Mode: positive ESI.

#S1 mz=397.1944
strong (>30%): 343.166 [C19H23N2O4+ (3 H2O lost)] 186.113 [C9H16NO3+] 150.092 [C9H12NO+]
medium (5-30%): 379.185 168.102 [C9H14NO2+] 152.107 [C9H14NO+] 244.097 137.046 361.176 [C19H25N2O5+ (2 H2O lost)] 315.170 [C18H23N2O3+ (CH6O4 lost)] 84.081 [C5H10N+] 275.140 [C15H19N2O3+ (C4H10O4 lost)] 166.086 [C9H12NO2+] 265.155 [C14H21N2O3+ (C5H8O4 lost)]
weak (<5%): 120.081 [C8H10N+] 297.160 [C18H21N2O2+ (CH8O5 lost)] 124.112 [C8H14N+] 204.123 [C9H18NO4+ (C10H11NO3 lost)] 86.097 [C5H12N+] 198.092 262.107 96.045
Interpretation: Ion C19H29N2O7+, likely [M+H]+ of C19H28N2O7; structure open. Class: Carboxylic acids and derivatives. Retention time: 245 s.

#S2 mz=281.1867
strong (>30%): 281.187 [precursor]
medium (5-30%): 263.176 [C15H23N2O2+ (H2O lost)] 217.171 [C14H21N2+ (CH2O2 + H2O lost)] 235.181 [C14H23N2O+ (CH2O2 lost)] 84.082 [C5H10N+ (C10H15NO3 lost)] 235.087 136.076 [C8H10NO+ (C7H15NO2 lost)] 122.060 [C7H8NO+ (C8H17NO2 lost)]
weak (<5%): 253.097 177.139 [C11H17N2+ (C4H8O3 lost)] 235.147 94.066 [C6H8N+ (C9H17NO3 lost)] 166.086 [C9H12NO2+ (C6H13NO lost)] 105.070 [C8H9+ (C7H16N2O3 lost)] 86.097 [C5H12N+ (C10H13NO3 lost)] 82.066 [C5H8N+ (C10H17NO3 lost)] 237.160 [C13H21N2O2+ (C2H4O lost)] 81.071 [C6H9+] 164.107 [C10H14NO+ (C5H11NO2 lost)] 245.156 95.086 [C7H11+ (C8H14N2O3 lost)] 93.071 [C7H9+ (C8H16N2O3 lost)]
Interpretation: Ion formula probably C15H25N2O3+. Retention time: 252 s.

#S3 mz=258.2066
strong (>30%): 258.206 [precursor] 240.196 [C14H26NO2+ (H2O lost)]
medium (5-30%): 184.133 [C10H18NO2+ (C4H10O lost)] 166.123
weak (<5%): 222.185 [C14H24NO+ (2 H2O lost)] 202.144 [C10H20NO3+ (C4H8 lost)] 81.071 [C6H9+ (C8H19NO3 lost)] 200.127 138.128 [C9H16N+ (C5H12O3 lost)] 84.082 [C5H10N+ (C9H18O3 lost)] 121.102 [C9H13+ (C5H15NO3 lost)] 93.071 109.102 86.097 148.112 105.070 95.086
Interpretation: Ion C14H28NO3+, likely [M+H]+ of C14H27NO3; structure open. Retention time: 246 s.

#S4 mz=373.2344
strong (>30%): 355.223 [C18H31N2O5+ (H2O lost)] 84.081 [C5H10N+] 82.066 [C5H8N+] 309.217 [C17H29N2O3+ (CH2O2 + H2O lost)]
medium (5-30%): 373.233 [precursor] 130.087 [C6H12NO2+] 291.207 [C17H27N2O2+ (CH6O4 lost)] 214.108 [C10H16NO4+ (C8H17NO2 lost)] 181.122 [C11H17O2+ (C7H16N2O4 lost)] 191.107 [C12H15O2+ (C6H18N2O4 lost)] 208.133 [C12H18NO2+ (C6H15NO4 lost)] 86.097 [C5H12N+] 163.112 [C11H15O+] 227.128 [C12H19O4+ (C6H14N2O2 lost)] 98.061 [C5H8NO+]
weak (<5%): 337.213 [C18H29N2O4+ (2 H2O lost)] 210.149 [C12H20NO2+ (C6H13NO4 lost)] 111.045 [C6H7O2+] 274.180 196.061 147.113 157.134
Interpretation: Ion C18H33N2O6+, likely [M+H]+ of C18H32N2O6; structure open. Class: Carboxylic acids and derivatives. Retention time: 239 s.

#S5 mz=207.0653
strong (>30%): 175.039 [C10H7O3+ (CH4O lost)] 119.050 [C8H7O+ (C3H4O3 lost)] 147.044 [C9H7O2+ (C2H4O2 lost)] 207.065 [precursor]
medium (5-30%): 91.055 [C7H7+ (C4H4O4 lost)] 192.042 [C10H8O4+•] 137.108 147.117 157.040 105.070 [C8H9+ (C3H2O4 lost)] 93.071 [C7H9+ (C4H2O4 lost)]
weak (<5%): 95.050 [C6H7O+ (C5H4O3 lost)] 179.070 [C10H11O3+ (CO lost)] 189.129 161.096 119.086 [C9H11+ (C2O4 lost)] 147.081 79.055 [C6H7+ (C5H4O4 lost)] 171.117 109.065 161.133 161.047
Interpretation: The ion is C11H11O4+. Retention time: 245 s.

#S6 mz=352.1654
strong (>30%): 120.081 [C8H10N+] 188.071 [C11H10NO2+ (C9H12N2O lost)] 205.097 [C11H13N2O2+ (C9H9NO lost)]
medium (5-30%): 299.149 162.055 334.238 316.227 227.128 103.040 146.060 [C9H8NO+] 271.154 334.202 177.103 84.082 175.087 [C10H11N2O+ (C10H11NO2 lost)] 116.071 205.133 225.112
weak (<5%): 189.113 334.163 105.070 125.096
Interpretation: Tentative: H-phe-trp-oh (C20H21N3O3, [M+H]+), c1cccc(CC(N)C(=O)NC(Cc2c[nH]c3ccccc23)C(=O)O)c1, or a close isomer. Retention time: 257 s.

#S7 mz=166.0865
strong (>30%): 87.045 [C4H7O2+ (C5H5N lost)] 80.050 [C5H6N+ (C4H6O2 lost)] 166.086 [precursor] 136.076 [C8H10NO+ (CH2O lost)]
medium (5-30%): 120.081 [C8H10N+ (CH2O2 lost)] 96.045 [C5H6NO+ (C4H6O lost)]
weak (<5%): 110.060 [C6H8NO+ (C3H4O lost)] 82.066 [C5H8N+ (C4H4O2 lost)]
Interpretation: The ion is C9H12NO2+. Retention time: 248 s.

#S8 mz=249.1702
strong (>30%): 195.138 [C12H19O2+ (3 H2O lost)] 213.149 [C12H21O3+ (2 H2O lost)] 167.143 [C11H19O+ (CH6O4 lost)] 81.071 [C6H9+ (C6H16O5 lost)] 149.133 [C11H17+ (CH8O5 lost)] 97.065 [C6H9O+ (C6H16O4 lost)]
medium (5-30%): 93.070 [C7H9+ (C5H16O5 lost)] 177.128 [C12H17O+ (H8O4 lost)] 95.086 [C7H11+ (C5H14O5 lost)] 159.117 [C12H15+ (H10O5 lost)] 135.117 [C10H15+ (C2H10O5 lost)] 107.086 [C8H11+ (C4H14O5 lost)] 83.050 [C5H7O+ (C7H18O4 lost)] 121.102 [C9H13+ (C3H12O5 lost)] 79.055 [C6H7+ (C6H18O5 lost)] 133.101 [C10H13+ (C2H12O5 lost)] 109.102 [C8H13+ (C4H12O5 lost)] 85.065 [C5H9O+ (C7H16O4 lost)] 131.086 [C10H11+ (C2H14O5 lost)] 97.102 [C7H13+ (C5H12O5 lost)] 147.117 [C11H15+ (CH10O5 lost)] 83.086 [C6H11+ (C6H14O5 lost)]
Interpretation: Ion C12H25O5+, likely [M+H]+ of C12H24O5; structure open. Retention time: 233 s.
Possible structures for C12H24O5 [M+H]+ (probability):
O=C(O)CCCCCCCCC(O)C(O)CO (in silico) (9%)
O=C(O)CCCCCCCC(O)C(O)CCO (in silico) (3%)
other (88%)

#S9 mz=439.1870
strong (>30%): 439.187 [precursor] 201.055 [C12H9O3+] 256.061 [C14H10NO4+ (C10H17NO2 lost)] 323.091 [C19H15O5+ (C5H12N2O lost)] 422.160 [C24H24NO6+ (NH3 lost)]
medium (5-30%): 298.107 [C17H16NO4+ (C7H11NO2 lost)] 291.065 [C18H11O4+ (C6H16N2O2 lost)] 315.134 [C17H19N2O4+ (C7H8O2 lost)] 394.165 [C23H24NO5+ (CH3NO lost)]
weak (<5%): 244.061 309.112
Interpretation: The ion is C24H27N2O6+. Retention time: 248 s.

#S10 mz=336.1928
strong (>30%): 143.118 [C7H15N2O+ (C10H11NO3 lost)] 136.062 120.081 [C8H10N+]
medium (5-30%): 86.097 [C5H12N+] 166.086 [C9H12NO2+ (C8H14N2O2 lost)] 171.113 [C8H15N2O2+ (C9H11NO2 lost)] 84.081 [C5H10N+] 75.056 [C2H7N2O+] 336.197 130.087 [C6H12NO2+] 180.102 [C10H14NO2+ (C7H12N2O2 lost)]
weak (<5%): 237.124 126.092 165.139 318.195
Interpretation: Ion C17H26N3O4+, likely [M+H]+ of C17H25N3O4; structure open. Retention time: 244 s.
Possible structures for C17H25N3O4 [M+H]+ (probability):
Gly-Leu-Phe, CC(C)CC(NC(=O)CN)C(=O)NC(Cc1ccccc1)C(=O)O (11%)
Leu-Gly-Phe, CC(C)CC(N)C(=O)NCC(=O)NC(Cc1ccccc1)C(=O)O (5%)
Val-Ala-Phe, CC(NC(=O)C(N)C(C)C)C(=O)NC(Cc1ccccc1)C(=O)O (4%)
other (80%)

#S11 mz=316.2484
strong (>30%): 316.248 [precursor]
medium (5-30%): 298.237 [C17H32NO3+ (H2O lost)] 105.070 [C8H9+] 256.133 298.201 262.180 211.133 86.097 [C5H12N+] 280.191 97.065 [C6H9O+]
weak (<5%): 268.227 [C16H30NO2+ (CH4O2 lost)] 298.166 89.060 84.081 [C5H10N+] 88.113 [C5H14N+] 210.149 280.227 [C17H30NO2+ (2 H2O lost)] 116.071 [C5H10NO2+] 140.144 [C9H18N+ (C8H16O4 lost)] 81.071 [C6H9+] 121.102 [C9H13+ (C8H21NO4 lost)] 298.142
Interpretation: The ion is C17H34NO4+. Retention time: 250 s.

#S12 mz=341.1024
strong (>30%): 265.086 [C17H13O3+ (C2H4O3 lost)] 297.112 [C18H17O4+ (CO2 lost)] 237.091 [C16H13O2+ (C3H4O4 lost)] 323.092 [C19H15O5+ (H2O lost)]
medium (5-30%): 291.065 [C18H11O4+ (CH6O2 lost)] 105.070 [C8H9+] 323.195 250.062 [C16H10O3+•] 84.081 282.090 263.070 [C17H11O3+ (C2H6O3 lost)] 308.068 247.075 [C17H11O2+ (C2H6O4 lost)] 233.060 [C16H9O2+ (C3H8O4 lost)] 234.068 86.097 205.065 [C15H9O+ (C4H8O5 lost)]
weak (<5%): 164.107 305.179 287.163 222.067 182.081
Interpretation: Ion C19H17O6+, likely [M+H]+ of C19H16O6; structure open. Retention time: 259 s.

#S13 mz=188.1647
strong (>30%): 188.165 [precursor] 156.138 [C9H18NO+ (CH4O lost)]
medium (5-30%): 139.112 [C9H15O+ (CH7NO lost)] 121.101 [C9H13+ (CH9NO2 lost)] 93.070 [C7H9+ (C3H13NO2 lost)] 97.102 [C7H13+ (C3H9NO2 lost)] 81.071 [C6H9+ (C4H13NO2 lost)] 111.117 [C8H15+ (C2H7NO2 lost)] 95.086 [C7H11+ (C3H11NO2 lost)] 97.065 [C6H9O+ (C4H13NO lost)]
weak (<5%): 79.055 [C6H7+ (C4H15NO2 lost)]
Interpretation: The ion is C10H22NO2+. Retention time: 233 s.

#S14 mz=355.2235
strong (>30%): 355.223 [precursor] 84.081 [C5H10N+] 82.066 [C5H8N+] 309.217 [C17H29N2O3+ (CH2O2 lost)] 291.207 [C17H27N2O2+ (CH2O2 + H2O lost)]
medium (5-30%): 130.086 [C6H12NO2+] 98.061 [C5H8NO+] 309.181 [C16H25N2O4+ (C2H6O lost)] 208.133 [C12H18NO2+ (C6H13NO3 lost)] 274.180 [C17H24NO2+ (CH7NO3 lost)] 210.149 [C12H20NO2+ (C6H11NO3 lost)] 337.212 [C18H29N2O4+ (H2O lost)]
weak (<5%): 228.159 [C12H22NO3+ (C6H9NO2 lost)] 240.159 [C13H22NO3+ (C5H9NO2 lost)] 86.097 [C5H12N+] 226.144
Interpretation: Ion formula probably C18H31N2O5+. Another ion of the same compound would help confirm this. Retention time: 238 s.

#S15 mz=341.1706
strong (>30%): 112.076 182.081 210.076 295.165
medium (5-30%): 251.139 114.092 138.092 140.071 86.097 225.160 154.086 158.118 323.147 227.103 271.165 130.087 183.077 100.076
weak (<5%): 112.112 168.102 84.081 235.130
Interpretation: Unknown. Retention time: 247 s.

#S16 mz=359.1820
strong (>30%): 182.081 [C9H12NO3+ (C7H15NO4 lost)] 359.181 [precursor] 313.176 [C15H25N2O5+ (CH2O2 lost)] 341.171 [C16H25N2O6+ (H2O lost)] 200.092 [C9H14NO4+ (C7H13NO3 lost)] 154.086 [C8H12NO2+] 295.165 [C15H23N2O4+ (CH2O2 + H2O lost)]
medium (5-30%): 156.066 [C7H10NO3+] 227.103 [C10H15N2O4+ (C6H12O3 lost)] 269.150 [C13H21N2O4+ (C3H6O3 lost)] 210.076 [C10H12NO4+ (C6H15NO3 lost)] 184.061 [C8H10NO4+ (C8H17NO3 lost)] 86.097 [C5H12N+] 249.160 [C14H21N2O2+ (C2H6O5 lost)] 228.087 [C10H14NO5+ (C6H13NO2 lost)] 138.091 [C8H12NO+] 138.055 [C7H8NO2+] 136.076 [C8H10NO+] 128.071 [C6H10NO2+] 297.145 [C14H21N2O5+ (C2H6O2 lost)] 164.071 [C9H10NO2+ (C7H17NO5 lost)]
weak (<5%): 315.155 [C14H23N2O6+ (C2H4O lost)]
Interpretation: Ion C16H27N2O7+, likely [M+H]+ of C16H26N2O7; structure open. Retention time: 240 s.

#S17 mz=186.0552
strong (>30%): 145.029 [C9H5O2+ (C2H3N lost)] 126.055 186.055 [precursor]
medium (5-30%): 117.034 [C8H5O+ (C3H3NO lost)] 84.045 158.060 [C10H8NO+ (CO lost)] 144.066 89.039 [C7H5+ (C4H3NO2 lost)] 140.071 97.029 [C5H5O2+ (C6H3N lost)]
weak (<5%): 98.061 168.066 116.108
Interpretation: The ion is C11H8NO2+. Retention time: 242 s.

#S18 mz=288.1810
strong (>30%): 270.170 [C14H24NO4+ (H2O lost)] 252.160 [C14H22NO3+ (2 H2O lost)]
medium (5-30%): 181.122 [C11H17O2+ (C3H9NO3 lost)] 224.165 [C13H22NO2+ (CH2O2 + H2O lost)] 163.112 [C11H15O+ (C3H11NO4 lost)] 253.144 [C14H21O4+ (H2O + NH3 lost)] 216.129 111.044 [C6H7O2+ (C8H19NO3 lost)] 288.180 [precursor] 191.107 [C12H15O2+ (C2H11NO3 lost)] 153.128 [C10H17O+ (C4H9NO4 lost)] 227.128 [C12H19O4+ (C2H7NO lost)]
weak (<5%): 135.117
Interpretation: Ion C14H26NO5+, likely [M+H]+ of C14H25NO5; structure open. Retention time: 243 s.
Possible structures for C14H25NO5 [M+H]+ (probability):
O=C(O)CCCCCCCC(=O)CCC(=O)NCCO (15%)
other (85%)

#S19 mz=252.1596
strong (>30%): 252.159 [precursor] 234.149 [C14H20NO2+ (H2O lost)] 206.154 [C13H20NO+ (CH2O2 lost)]
weak (<5%): 149.084
Interpretation: Ion C14H22NO3+, likely [M+H]+ of C14H21NO3; structure open. Retention time: 250 s.
Possible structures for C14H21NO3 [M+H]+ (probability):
CC(C)CC(NCCc1ccc(O)cc1)C(=O)O (10%)
8-(5-hydroxy-6-methyl-2-pyridinyl)octanoic acid, Cc1nc(CCCCCCCC(=O)O)ccc1O (6%)
2-[(2-hydroxy-2-phenylethyl)amino]-4-methylpentanoic acid, CC(C)CC(NCC(O)c1ccccc1)C(=O)O (5%)
other (79%)

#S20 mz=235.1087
strong (>30%): 235.108 [precursor] 217.097 [C12H13N2O2+ (H2O lost)] 191.082 [C10H11N2O2+ (C2H4O lost)]
medium (5-30%): 189.103 [C11H13N2O+ (CH2O2 lost)] 147.092 [C9H11N2+ (C3H4O3 lost)]
weak (<5%): 161.108 [C10H13N2+ (C2H2O3 lost)] 173.071 [C10H9N2O+ (C2H6O2 lost)]
Interpretation: The ion is C12H15N2O3+. Retention time: 240 s.

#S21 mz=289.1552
strong (>30%): 289.155 [precursor] 243.150 [C15H19N2O+ (CH2O2 lost)]
medium (5-30%): 158.060 [C10H8NO+ (C6H13NO2 lost)] 144.102 [C7H14NO2+ (C9H7NO lost)] 160.076 [C10H10NO+ (C6H11NO2 lost)] 175.087 [C10H11N2O+ (C6H10O2 lost)] 130.065 [C9H8N+ (C7H13NO3 lost)] 156.102 [C8H14NO2+ (C8H7NO lost)]
weak (<5%): 105.070 [C8H9+ (C8H12N2O3 lost)] 86.097 [C5H12N+] 187.087 [C11H11N2O+ (C5H10O2 lost)] 84.081 [C5H10N+] 204.066 [C11H10NO3+ (C5H11N lost)] 217.122 [C14H17O2+ (C2H4N2O lost)] 271.145 [C16H19N2O2+ (H2O lost)] 112.112 [C7H14N+ (C9H7NO3 lost)] 186.055 [C11H8NO2+ (C5H13NO lost)] 81.071 [C6H9+] 137.060 [C8H9O2+ (C8H12N2O lost)] 235.133 [C14H19O3+ (C2H2N2 lost)] 245.165 176.071
Interpretation: Ion C16H21N2O3+, likely [M+H]+ of C16H20N2O3; structure open. Retention time: 248 s.

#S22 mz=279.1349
strong (>30%): 233.129 [C13H17N2O2+ (CH2O2 lost)]
medium (5-30%): 165.066 [C8H9N2O2+ (C6H10O2 lost)] 205.134 [C12H17N2O+ (C2H2O3 lost)] 148.040 [C8H6NO2+ (C6H13NO2 lost)] 149.071 [C8H9N2O+ (C6H10O3 lost)] 279.134 [precursor] 120.045 [C7H6NO+ (C7H13NO3 lost)] 177.066 [C9H9N2O2+ (C5H10O2 lost)] 261.160 108.045 [C6H6NO+ (C8H13NO3 lost)]
weak (<5%): 247.181 98.097 [C6H12N+ (C8H7NO4 lost)] 120.081 [C8H10N+ (C6H9NO4 lost)] 86.097 [C5H12N+ (C9H7NO4 lost)] 84.082 219.057
Interpretation: The ion is C14H19N2O4+. Retention time: 248 s.

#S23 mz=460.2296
strong (>30%): 442.219 [C20H32N3O8+ (H2O lost)] 313.176 [C15H25N2O5+ (C5H9NO4 lost)] 460.230 [precursor] 283.129 [C13H19N2O5+ (C7H15NO4 lost)] 269.150 [C13H21N2O4+ (C7H13NO5 lost)] 154.086 [C8H12NO2+] 301.140 [C13H21N2O6+ (C7H13NO3 lost)]
medium (5-30%): 295.165 [C15H23N2O4+ (C5H11NO5 lost)] 396.213 [C19H30N3O6+ (CH2O2 + H2O lost)] 138.055 [C7H8NO2+] 398.192 [C18H28N3O7+ (C2H6O2 lost)] 249.160 [C14H21N2O2+] 414.224 [C19H32N3O7+ (CH2O2 lost)] 241.155 [C12H21N2O3+] 329.135 [C14H21N2O7+ (C6H13NO2 lost)] 205.134 [C12H17N2O+] 416.203 [C18H30N3O8+ (C2H4O lost)] 118.087 [C5H12NO2+] 136.076 [C8H10NO+] 424.209 [C20H30N3O7+ (2 H2O lost)] 257.113 [C11H17N2O5+] 328.150 [C14H22N3O6+ (C6H12O3 lost)]
Interpretation: Level 4: C20H33N3O9 | [M+H]+. Retention time: 248 s.

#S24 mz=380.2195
strong (>30%): 187.144 [C9H19N2O2+ (C10H11NO3 lost)]
medium (5-30%): 215.139 [C10H19N2O3+ (C9H11NO2 lost)] 86.097 [C5H12N+] 101.071 [C4H9N2O+] 142.123 [C8H16NO+] 143.118 [C7H15N2O+]
weak (<5%): 120.081 [C8H10N+] 166.086
Interpretation: Ion C19H30N3O5+, likely [M+H]+ of C19H29N3O5; structure open. Retention time: 234 s.
Possible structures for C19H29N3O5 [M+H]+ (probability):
Thr-Ile-Phe, CCC(C)C(NC(=O)C(N)C(C)O)C(=O)NC(Cc1ccccc1)C(=O)O (44%)
Thr-Leu-Phe, CC(C)CC(NC(=O)C(N)C(C)O)C(=O)NC(Cc1ccccc1)C(=O)O (7%)
other (49%)

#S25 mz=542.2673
strong (>30%): 236.113 [C9H18NO6+] 349.197 [C15H29N2O7+ (C10H11NO3 lost)]
medium (5-30%): 86.097 [C5H12N+] 187.144 [C9H19N2O2+] 377.192 [C16H29N2O8+ (C9H11NO2 lost)] 132.066 [C5H10NO3+] 542.272 [precursor] 117.055 [C5H9O3+] 218.102 [C9H16NO5+] 215.139 [C10H19N2O3+] 328.187 [C15H26N3O5+] 331.187 [C15H27N2O6+] 99.045 [C5H7O2+]
weak (<5%): 116.071 [C5H10NO2+] 185.165 [C10H21N2O+] 200.092 187.108 213.160 263.123 246.097 359.182
Interpretation: Ion C25H40N3O10+, likely [M+H]+ of C25H39N3O10; structure open. Class: Carboxylic acids and derivatives. Retention time: 234 s.
Possible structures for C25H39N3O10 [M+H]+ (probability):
CCC(C)C(NC(=O)C(NCC(=O)C(O)C(O)C(O)CO)C(C)O)C(=O)NC(Cc1ccccc1)C(=O)O (in silico) (8%)
CC(C)CC(NC(=O)C(NCC(=O)C(O)C(O)C(O)CO)C(C)O)C(=O)NC(Cc1ccccc1)C(=O)O (in silico) (7%)
other (85%)

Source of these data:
Sample origin: Mus musculus
Acquired on: Q Exactive
Preparation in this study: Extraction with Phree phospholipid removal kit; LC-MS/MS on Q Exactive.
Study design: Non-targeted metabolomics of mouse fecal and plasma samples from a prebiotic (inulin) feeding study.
Treatment: inulin prebiotic
Extract: Phree phospholipid removal kit
Material: feces
Dataset: Plasma and Fecal Samples
Tags: metabolomics, plasma
